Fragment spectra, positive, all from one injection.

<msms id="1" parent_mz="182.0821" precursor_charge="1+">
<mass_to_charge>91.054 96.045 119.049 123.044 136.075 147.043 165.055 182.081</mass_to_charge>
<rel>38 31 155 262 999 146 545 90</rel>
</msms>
[M+H]+ of Tyrosine (C9H11NO3); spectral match. NC(Cc1ccc(O)cc1)C(=O)O. Retention time: 1.3 min.
Peaks:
- 182.081 = C9H12NO3+ (precursor)
- 165.055 = C9H9O3+
- 147.043 = C9H7O2+
- 136.075 = C8H10NO+
- 123.044 = C7H7O2+
- 119.049 = C8H7O+
- 91.054 = C7H7+

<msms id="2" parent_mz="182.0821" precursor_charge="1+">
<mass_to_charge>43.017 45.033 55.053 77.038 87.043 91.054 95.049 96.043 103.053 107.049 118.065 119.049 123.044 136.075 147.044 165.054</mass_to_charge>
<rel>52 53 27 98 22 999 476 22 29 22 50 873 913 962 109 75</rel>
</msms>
[M+H]+, C9H11NO3, NC(Cc1ccc(O)cc1)C(=O)O, Tyrosine [level 2]. Retention time: 1.3 min.
Peaks:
- 147.044 = C9H7O2+
- 136.075 = C8H10NO+ tyrosine immonium
- 123.044 = C7H7O2+
- 119.049 = C8H7O+
- 118.065 = C8H8N+
- 103.053 = C8H7+
- 95.049 = C6H7O+ from *c1ccc(O)cc1
- 91.054 = C7H7+ benzyl/tropylium

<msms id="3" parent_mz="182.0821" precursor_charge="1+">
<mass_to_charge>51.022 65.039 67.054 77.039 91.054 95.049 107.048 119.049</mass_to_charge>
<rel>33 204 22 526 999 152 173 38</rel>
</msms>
Ion formula C9H12NO3+; adduct and structure open. Estimated probability 1.00. Retention time: 1.3 min.
Peaks:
- 107.048 = C7H7O+
- 95.049 = C6H7O+
- 91.054 = C7H7+
- 77.039 = C6H5+
- 65.039 = C5H5+

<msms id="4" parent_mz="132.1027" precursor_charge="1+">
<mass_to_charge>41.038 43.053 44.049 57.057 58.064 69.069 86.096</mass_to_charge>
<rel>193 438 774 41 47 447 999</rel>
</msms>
Ion formula C6H14NO2+; adduct and structure open. Estimated probability 1.00. Retention time: 1.3 min.
Peaks:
- 86.096 = C5H12N+
- 69.069 = C5H9+
- 58.064 = C3H8N+
- 44.049 = C2H6N+
- 43.053 = C3H7+
- 41.038 = C3H5+

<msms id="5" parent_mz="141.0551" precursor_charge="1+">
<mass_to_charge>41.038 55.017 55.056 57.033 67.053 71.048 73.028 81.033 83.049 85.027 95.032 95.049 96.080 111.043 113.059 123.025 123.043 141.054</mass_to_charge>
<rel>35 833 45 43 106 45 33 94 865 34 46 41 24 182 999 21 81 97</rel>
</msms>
Ion formula C7H9O3+; adduct and structure open. Estimated probability 0.99. Retention time: 1.3 min.
Peaks:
- 141.054 = C7H9O3+ (precursor)
- 123.043 = C7H7O2+
- 113.059 = C6H9O2+
- 111.043 = C6H7O2+
- 95.049 = C6H7O+
- 83.049 = C5H7O+
- 81.033 = C5H5O+
- 71.048 = C4H7O+
- 57.033 = C3H5O+
- 55.017 = C3H3O+

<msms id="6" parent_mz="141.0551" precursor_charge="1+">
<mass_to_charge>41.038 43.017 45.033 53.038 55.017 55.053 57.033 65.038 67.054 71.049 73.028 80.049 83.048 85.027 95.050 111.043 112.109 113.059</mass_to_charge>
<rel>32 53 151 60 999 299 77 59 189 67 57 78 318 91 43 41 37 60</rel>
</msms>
Ion formula C7H9O3+; adduct and structure open. Estimated probability 1.00. Retention time: 1.3 min.
Peaks:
- 113.059 = C6H9O2+
- 111.043 = C6H7O2+
- 95.050 = C6H7O+
- 83.048 = C5H7O+
- 73.028 = C3H5O2+
- 71.049 = C4H7O+
- 67.054 = C5H7+
- 65.038 = C5H5+
- 57.033 = C3H5O+
- 55.053 = C4H7+
- 55.017 = C3H3O+
- 53.038 = C4H5+
- 45.033 = C2H5O+
- 43.017 = C2H3O+

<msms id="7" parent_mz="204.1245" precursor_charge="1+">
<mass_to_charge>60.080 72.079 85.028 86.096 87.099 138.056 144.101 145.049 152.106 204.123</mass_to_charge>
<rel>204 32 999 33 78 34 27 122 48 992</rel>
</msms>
Ion formula C9H18NO4+; adduct and structure open. Class: Carboxylic acids and derivatives. Estimated probability 1.00. Retention time: 1.3 min.
Peaks:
- 204.123 = C9H18NO4+ (precursor)
- 145.049 = C6H9O4+
- 85.028 = C4H5O2+
- 60.080 = C3H10N+

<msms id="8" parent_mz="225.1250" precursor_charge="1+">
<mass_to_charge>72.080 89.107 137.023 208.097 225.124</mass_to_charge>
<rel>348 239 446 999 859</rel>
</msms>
Ion C11H17N2O3+, likely [M+H]+ of C11H16N2O3; structure open. Class: Benzene and substituted derivatives. Estimated probability 0.98. Retention time: 1.3 min.
Peaks:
- 225.124 = C11H17N2O3+ (precursor)
- 208.097 = C11H14NO3+
- 137.023 = C7H5O3+
- 89.107 = C4H13N2+
- 72.080 = C4H10N+
Possible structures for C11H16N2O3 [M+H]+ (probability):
- N-(4-aminobutyl)-2,5-dihydroxybenzamide, NCCCCNC(=O)c1cc(O)ccc1O, p=25%
- N-(4-aminobutyl)-2,4-dihydroxybenzamide, NCCCCNC(=O)c1ccc(O)cc1O (in silico), p=5%
- Aminochelin, NCCCCNC(=O)c1cccc(O)c1O, p=4%
- something else, p=66%

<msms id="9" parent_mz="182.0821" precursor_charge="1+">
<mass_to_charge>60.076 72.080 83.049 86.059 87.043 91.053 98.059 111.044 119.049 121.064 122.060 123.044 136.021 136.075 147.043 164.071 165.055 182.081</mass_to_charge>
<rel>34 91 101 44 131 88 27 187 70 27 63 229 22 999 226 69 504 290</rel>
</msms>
Tentative: Tyrosine (C9H11NO3, [M+H]+), NC(Cc1ccc(O)cc1)C(=O)O, or a close isomer. Retention time: 1.3 min.
Peaks:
- 182.081 = C9H12NO3+ (precursor)
- 165.055 = C9H9O3+
- 147.043 = C9H7O2+
- 136.075 = C8H10NO+
- 123.044 = C7H7O2+
- 121.064 = C8H9O+
- 119.049 = C8H7O+
- 91.053 = C7H7+

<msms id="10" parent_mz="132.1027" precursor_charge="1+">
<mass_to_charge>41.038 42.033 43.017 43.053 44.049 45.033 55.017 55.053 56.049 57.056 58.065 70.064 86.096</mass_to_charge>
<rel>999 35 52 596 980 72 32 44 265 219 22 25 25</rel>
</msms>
Ion formula C6H14NO2+; adduct and structure open. Estimated probability 1.00. Retention time: 1.3 min.
Peaks:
- 56.049 = C3H6N+
- 55.053 = C4H7+
- 45.033 = C2H5O+
- 44.049 = C2H6N+
- 43.053 = C3H7+
- 43.017 = C2H3O+
- 41.038 = C3H5+

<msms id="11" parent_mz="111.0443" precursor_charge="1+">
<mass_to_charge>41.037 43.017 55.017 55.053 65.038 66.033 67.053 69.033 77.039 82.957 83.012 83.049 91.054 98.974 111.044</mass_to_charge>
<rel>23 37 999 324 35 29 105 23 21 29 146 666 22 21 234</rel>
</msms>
Tentative composition C6H7O2+. Estimated probability 0.89. Retention time: 1.4 min.
Peaks:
- 111.044 = C6H7O2+ (precursor)
- 83.049 = C5H7O+
- 83.012 = C4H3O2+
- 67.053 = C5H7+
- 55.053 = C4H7+
- 55.017 = C3H3O+

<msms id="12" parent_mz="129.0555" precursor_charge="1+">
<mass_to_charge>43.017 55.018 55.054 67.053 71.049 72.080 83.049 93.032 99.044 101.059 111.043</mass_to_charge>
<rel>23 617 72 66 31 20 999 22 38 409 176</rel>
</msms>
Ion C6H9O3+, likely [M+H]+ of C6H8O3; structure open. Estimated probability 0.94. Retention time: 1.4 min.
Peaks:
- 111.043 = C6H7O2+
- 101.059 = C5H9O2+
- 83.049 = C5H7O+
- 67.053 = C5H7+
- 55.054 = C4H7+
- 55.018 = C3H3O+
Possible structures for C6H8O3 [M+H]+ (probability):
- oxepane-2,5-dione, O=C1CCOC(=O)CC1, p=18%
- Furaneol, CC1=C(O)C(=O)C(C)O1, p=5%
- 2,3-dihydroxycyclohex-2-en-1-one, O=C1CCCC(O)=C1O, p=3%
- 2-methyloxane-3,4-dione, CC1OCCC(=O)C1=O, p=3%
- something else, p=71%

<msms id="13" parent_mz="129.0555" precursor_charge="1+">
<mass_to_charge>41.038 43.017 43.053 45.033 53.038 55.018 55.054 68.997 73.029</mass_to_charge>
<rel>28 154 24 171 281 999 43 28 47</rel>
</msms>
Ion C6H9O3+, likely [M+H]+ of C6H8O3; structure open. Estimated probability 0.77. Retention time: 1.4 min.
Peaks:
- 73.029 = C3H5O2+
- 55.054 = C4H7+
- 55.018 = C3H3O+
- 53.038 = C4H5+
- 45.033 = C2H5O+
- 43.017 = C2H3O+

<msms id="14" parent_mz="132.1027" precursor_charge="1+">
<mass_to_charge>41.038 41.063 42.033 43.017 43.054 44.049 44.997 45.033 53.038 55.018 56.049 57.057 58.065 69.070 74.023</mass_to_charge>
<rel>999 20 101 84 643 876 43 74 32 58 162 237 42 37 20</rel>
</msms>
Ion formula C6H14NO2+; adduct and structure open. Estimated probability 1.00. Retention time: 1.4 min.
Peaks:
- 58.065 = C3H8N+
- 56.049 = C3H6N+
- 55.018 = C3H3O+
- 45.033 = C2H5O+
- 44.997 = CHO2+
- 44.049 = C2H6N+
- 43.054 = C3H7+
- 43.017 = C2H3O+
- 42.033 = C2H4N+
- 41.038 = C3H5+

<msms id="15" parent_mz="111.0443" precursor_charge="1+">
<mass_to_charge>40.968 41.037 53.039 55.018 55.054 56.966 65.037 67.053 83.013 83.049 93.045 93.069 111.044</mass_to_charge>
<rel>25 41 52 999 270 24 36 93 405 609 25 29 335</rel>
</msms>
Tentative composition C6H7O2+. Estimated probability 0.89. Retention time: 1.4 min.
Peaks:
- 111.044 = C6H7O2+ (precursor)
- 83.049 = C5H7O+
- 83.013 = C4H3O2+
- 67.053 = C5H7+
- 55.054 = C4H7+
- 55.018 = C3H3O+
- 53.039 = C4H5+

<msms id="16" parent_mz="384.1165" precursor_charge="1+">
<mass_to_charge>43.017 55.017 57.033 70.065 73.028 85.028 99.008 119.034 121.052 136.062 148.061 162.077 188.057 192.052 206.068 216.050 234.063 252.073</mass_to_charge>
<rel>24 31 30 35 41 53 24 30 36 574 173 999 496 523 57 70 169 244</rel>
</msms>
Level 2: S-N6-succinyladenosine | C14H17N5O8 | [M+H]+ | O=C(O)CC(Nc1ncnc2c1ncn2C1OC(CO)C(O)C1O)C(=O)O. Retention time: 1.4 min.
Peaks:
- 252.073 = C9H10N5O4+ from *n1cnc2c(NC(CC(=O)O)C(=O)O)ncnc21
- 234.063 = C11H10N2O4+•
- 192.052 = C7H6N5O2+
- 188.057 = C8H6N5O+
- 162.077 = C7H8N5+
- 148.061 = C6H6N5+
- 136.062 = C5H6N5+ protonated adenine
- 119.034 = C4H7O4+ from *C(CC(=O)O)C(=O)O
- 99.008 = C4H3O3+
- 85.028 = C4H5O2+
- 73.028 = C3H5O2+

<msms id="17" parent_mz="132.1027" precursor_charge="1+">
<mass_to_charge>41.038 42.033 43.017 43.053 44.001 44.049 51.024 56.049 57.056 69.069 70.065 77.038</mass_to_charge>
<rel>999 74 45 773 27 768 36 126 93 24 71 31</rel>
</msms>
Ion C6H14NO2+, likely [M+H]+ of C6H13NO2; structure open. Estimated probability 0.99. Retention time: 1.4 min.
Peaks:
- 70.065 = C4H8N+
- 56.049 = C3H6N+
- 44.049 = C2H6N+
- 43.053 = C3H7+
- 43.017 = C2H3O+
- 42.033 = C2H4N+
- 41.038 = C3H5+
Possible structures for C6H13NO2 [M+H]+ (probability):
- Leucine, CC(C)CC(N)C(=O)O, p=40%
- Isoleucine, CCC(C)C(N)C(=O)O, p=20%
- something else, p=40%

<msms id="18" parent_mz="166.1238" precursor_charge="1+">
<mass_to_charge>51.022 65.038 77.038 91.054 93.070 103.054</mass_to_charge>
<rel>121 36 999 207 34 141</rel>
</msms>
Ion formula C10H16NO+; adduct and structure open. Estimated probability 1.00. Retention time: 1.4 min.
Peaks:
- 103.054 = C8H7+
- 91.054 = C7H7+
- 77.038 = C6H5+
- 51.022 = C4H3+

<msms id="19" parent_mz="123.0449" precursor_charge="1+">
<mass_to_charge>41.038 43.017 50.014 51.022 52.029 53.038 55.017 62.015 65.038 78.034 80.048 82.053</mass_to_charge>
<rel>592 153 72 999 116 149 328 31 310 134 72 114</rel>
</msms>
Ion formula C7H7O2+; adduct and structure open. Possibly formed in the source. Estimated probability 1.00. Retention time: 1.5 min.
Peaks:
- 65.038 = C5H5+
- 55.017 = C3H3O+
- 53.038 = C4H5+
- 51.022 = C4H3+
- 43.017 = C2H3O+
- 41.038 = C3H5+

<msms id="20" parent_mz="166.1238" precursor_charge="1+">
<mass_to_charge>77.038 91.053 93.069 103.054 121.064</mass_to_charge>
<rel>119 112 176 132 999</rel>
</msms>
Ion formula C10H16NO+; adduct and structure open. Estimated probability 1.00. Retention time: 1.5 min.
Peaks:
- 121.064 = C8H9O+
- 103.054 = C8H7+
- 93.069 = C7H9+
- 91.053 = C7H7+
- 77.038 = C6H5+

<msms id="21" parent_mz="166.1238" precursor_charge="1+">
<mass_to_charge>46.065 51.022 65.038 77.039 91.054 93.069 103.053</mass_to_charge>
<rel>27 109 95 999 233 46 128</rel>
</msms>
Ion formula C10H16NO+; adduct and structure open. Estimated probability 1.00. Retention time: 1.5 min.
Peaks:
- 103.053 = C8H7+
- 93.069 = C7H9+
- 91.054 = C7H7+
- 77.039 = C6H5+
- 65.038 = C5H5+
- 51.022 = C4H3+

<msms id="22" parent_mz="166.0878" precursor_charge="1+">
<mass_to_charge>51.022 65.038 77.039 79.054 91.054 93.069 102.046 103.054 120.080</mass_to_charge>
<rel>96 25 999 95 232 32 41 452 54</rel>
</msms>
Putatively Phenylalanine (C9H11NO2, [M+H]+): OC(=O)C(N)Cc1ccccc1. Retention time: 1.5 min.
Peaks:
- 120.080 = C8H10N+ phenylalanine immonium
- 103.054 = C8H7+
- 93.069 = C7H9+ from *Cc1ccccc1
- 91.054 = C7H7+ benzyl/tropylium
- 79.054 = C6H7+ from *c1ccccc1
- 77.039 = C6H5+ phenyl
- 65.038 = C5H5+
- 51.022 = C4H3+

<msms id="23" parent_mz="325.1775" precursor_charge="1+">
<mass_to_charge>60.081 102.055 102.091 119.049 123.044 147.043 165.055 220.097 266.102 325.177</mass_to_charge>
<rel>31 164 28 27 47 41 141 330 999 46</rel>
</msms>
Ion C16H25N2O5+, likely [M]+ of C16H25N2O5; structure open. Estimated probability 0.97. Retention time: 1.5 min.
Peaks:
- 325.177 = C16H25N2O5+ (precursor)
- 266.102 = C13H16NO5+
- 220.097 = C12H14NO3+
- 165.055 = C9H9O3+
- 147.043 = C9H7O2+
- 123.044 = C7H7O2+
- 102.055 = C4H8NO2+
Possible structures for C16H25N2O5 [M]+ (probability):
- C[N+](C)(C)CC(O)CC(=O)NC(Cc1ccc(O)cc1)C(=O)O (in silico), p=22%
- something else, p=78%

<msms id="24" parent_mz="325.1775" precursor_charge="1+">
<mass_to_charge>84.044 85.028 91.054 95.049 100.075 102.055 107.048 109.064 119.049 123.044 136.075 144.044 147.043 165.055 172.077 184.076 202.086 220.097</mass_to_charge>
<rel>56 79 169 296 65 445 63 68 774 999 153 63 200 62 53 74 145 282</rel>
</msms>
Ion formula C16H25N2O5+; adduct and structure open. Estimated probability 0.91. Retention time: 1.5 min.
Peaks:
- 220.097 = C12H14NO3+
- 165.055 = C9H9O3+
- 147.043 = C9H7O2+
- 144.044 = C9H6NO+
- 136.075 = C8H10NO+
- 123.044 = C7H7O2+
- 119.049 = C8H7O+
- 109.064 = C7H9O+
- 107.048 = C7H7O+
- 102.055 = C4H8NO2+
- 100.075 = C5H10NO+
- 95.049 = C6H7O+
- 91.054 = C7H7+
- 85.028 = C4H5O2+
- 84.044 = C4H6NO+
Possible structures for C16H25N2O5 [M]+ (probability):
- C[N+](C)(C)CC(O)CC(=O)NC(Cc1ccc(O)cc1)C(=O)O (in silico), p=22%
- something else, p=78%

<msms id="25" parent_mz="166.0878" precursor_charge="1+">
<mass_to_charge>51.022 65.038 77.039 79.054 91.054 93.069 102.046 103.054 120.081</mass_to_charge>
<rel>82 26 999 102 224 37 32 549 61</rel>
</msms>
[M+H]+, C9H11NO2, C(=O)(O)C(N)Cc1ccccc1, Phenylalanine [level 2]. Retention time: 1.5 min.
Peaks:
- 120.081 = C8H10N+ phenylalanine immonium
- 103.054 = C8H7+
- 93.069 = C7H9+ from *Cc1ccccc1
- 91.054 = C7H7+ benzyl/tropylium
- 79.054 = C6H7+ from *c1ccccc1
- 77.039 = C6H5+ phenyl
- 65.038 = C5H5+
- 51.022 = C4H3+

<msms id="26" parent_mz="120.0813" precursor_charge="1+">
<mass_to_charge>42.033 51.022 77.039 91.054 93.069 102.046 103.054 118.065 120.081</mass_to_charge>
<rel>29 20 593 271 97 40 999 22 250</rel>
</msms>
Ion formula C8H10N+; adduct and structure open. Estimated probability 1.00. Retention time: 1.5 min.
Peaks:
- 120.081 = C8H10N+ (precursor)
- 103.054 = C8H7+
- 93.069 = C7H9+
- 91.054 = C7H7+
- 77.039 = C6H5+

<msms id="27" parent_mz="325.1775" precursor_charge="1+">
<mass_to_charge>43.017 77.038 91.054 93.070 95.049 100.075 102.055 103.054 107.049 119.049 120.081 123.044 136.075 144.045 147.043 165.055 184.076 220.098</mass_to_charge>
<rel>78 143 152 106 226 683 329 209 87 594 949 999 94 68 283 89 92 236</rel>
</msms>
Ion formula C16H25N2O5+; adduct and structure open. Estimated probability 0.91. Retention time: 1.5 min.
Peaks:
- 220.098 = C12H14NO3+
- 165.055 = C9H9O3+
- 147.043 = C9H7O2+
- 144.045 = C9H6NO+
- 136.075 = C8H10NO+
- 123.044 = C7H7O2+
- 120.081 = C8H10N+
- 119.049 = C8H7O+
- 107.049 = C7H7O+
- 103.054 = C8H7+
- 102.055 = C4H8NO2+
- 100.075 = C5H10NO+
- 95.049 = C6H7O+
- 93.070 = C7H9+
- 91.054 = C7H7+
- 77.038 = C6H5+
- 43.017 = C2H3O+
Possible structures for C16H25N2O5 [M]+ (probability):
- C[N+](C)(C)CC(O)CC(=O)NC(Cc1ccc(O)cc1)C(=O)O (in silico), p=22%
- something else, p=78%

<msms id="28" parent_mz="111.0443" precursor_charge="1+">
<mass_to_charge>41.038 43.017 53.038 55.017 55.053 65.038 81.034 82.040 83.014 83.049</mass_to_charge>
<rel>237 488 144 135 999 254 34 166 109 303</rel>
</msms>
Ion formula C6H7O2+; adduct and structure open. Estimated probability 1.00. Retention time: 1.5 min.
Peaks:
- 83.049 = C5H7O+
- 65.038 = C5H5+
- 55.053 = C4H7+
- 55.017 = C3H3O+
- 53.038 = C4H5+
- 43.017 = C2H3O+
- 41.038 = C3H5+

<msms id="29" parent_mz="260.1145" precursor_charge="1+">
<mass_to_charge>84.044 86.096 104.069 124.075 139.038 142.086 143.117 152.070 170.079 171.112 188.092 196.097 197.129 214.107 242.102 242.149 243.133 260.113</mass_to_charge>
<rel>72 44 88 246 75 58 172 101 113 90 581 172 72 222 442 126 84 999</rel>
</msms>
Tentative composition C11H18NO6+. Estimated probability 0.88. Retention time: 1.6 min.
Peaks:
- 260.113 = C11H18NO6+ (precursor)
- 242.102 = C11H16NO5+
- 214.107 = C10H16NO4+
- 196.097 = C10H14NO3+
- 188.092 = C8H14NO4+
- 152.070 = C8H10NO2+
- 142.086 = C7H12NO2+
- 139.038 = C7H7O3+
- 124.075 = C7H10NO+
- 86.096 = C5H12N+
- 84.044 = C4H6NO+

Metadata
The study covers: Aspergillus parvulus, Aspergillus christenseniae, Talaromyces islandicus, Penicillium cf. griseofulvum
Acquired on: 6545 Q-TOF LC/MS
Title: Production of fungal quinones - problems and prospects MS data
